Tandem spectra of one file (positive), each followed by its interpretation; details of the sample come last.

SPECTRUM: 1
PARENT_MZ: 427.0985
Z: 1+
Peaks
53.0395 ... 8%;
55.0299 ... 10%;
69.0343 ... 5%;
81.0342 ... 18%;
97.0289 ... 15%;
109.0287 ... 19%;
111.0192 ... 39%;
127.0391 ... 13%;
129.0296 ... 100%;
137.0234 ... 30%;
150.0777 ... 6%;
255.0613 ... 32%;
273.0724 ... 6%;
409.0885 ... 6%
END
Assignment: Tentative composition C17H19N2O11+. Estimated probability 0.68. Energy setting: 27.5.
Peak formulas, by exact mass: 53.0395: C4H5+ | 55.0299: C2H3N2+ | 69.0343: C4H5O+ | 81.0342: C5H5O+ | 97.0289: C5H5O2+ | 109.0287: C6H5O2+ | 111.0192: C4H3N2O2+ | 127.0391: C6H7O3+ | 129.0296: C4H5N2O3+ | 137.0234: C7H5O3+ | 255.0613: C10H11N2O6+ | 273.0724: C10H13N2O7+ | 409.0885: C17H17N2O10+

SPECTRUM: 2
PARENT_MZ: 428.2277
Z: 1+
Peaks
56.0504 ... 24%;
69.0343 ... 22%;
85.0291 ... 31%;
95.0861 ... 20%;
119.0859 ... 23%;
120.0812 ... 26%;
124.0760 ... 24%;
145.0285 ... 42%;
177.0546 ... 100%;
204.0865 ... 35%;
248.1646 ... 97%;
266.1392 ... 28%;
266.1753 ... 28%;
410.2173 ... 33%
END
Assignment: Tentative composition C21H34NO8+. Estimated probability 0.83. Energy setting: 27.5.
Peak formulas, by exact mass: 56.0504: C3H6N+ | 69.0343: C4H5O+ | 85.0291: C4H5O2+ | 95.0861: C7H11+ | 119.0859: C9H11+ | 120.0812: C8H10N+ | 124.0760: C7H10NO+ | 145.0285: C9H5O2+ | 177.0546: C10H9O3+ | 204.0865: C8H14NO5+ | 248.1646: C15H22NO2+ | 266.1392: C14H20NO4+ | 266.1753: C15H24NO3+ | 410.2173: C21H32NO7+

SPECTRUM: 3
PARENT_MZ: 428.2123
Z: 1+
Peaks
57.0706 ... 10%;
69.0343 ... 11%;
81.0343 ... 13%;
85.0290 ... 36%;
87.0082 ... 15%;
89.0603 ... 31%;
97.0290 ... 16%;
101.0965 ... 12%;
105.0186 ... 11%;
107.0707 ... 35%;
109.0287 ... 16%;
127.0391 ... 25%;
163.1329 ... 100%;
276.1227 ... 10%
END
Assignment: Likely formula C17H30O11 ([M+NH4]+, ion C17H34NO11+). Estimated probability 0.98. Energy setting: 27.5.
Possible structures for C17H30O11 [M+NH4]+ (probability): 0.22 CCCCOCCOCCOC1OC(COC(=O)CC(=O)O)C(O)C(O)C1O (in silico) | 0.78 none of these
Peak formulas, by exact mass: 57.0706: C4H9+ | 69.0343: C4H5O+ | 81.0343: C5H5O+ | 85.0290: C4H5O2+ | 87.0082: C3H3O3+ | 89.0603: C4H9O2+ | 97.0290: C5H5O2+ | 101.0965: C6H13O+ | 105.0186: C3H5O4+ | 107.0707: C4H11O3+ | 109.0287: C6H5O2+ | 127.0391: C6H7O3+ | 163.1329: C8H19O3+

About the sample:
Source given for the study: Albizia julibrissin
Acquired on: Q Exactive
Title: Reference metabolome of Albizia julibrissin, several tissues, redundant spectra removed
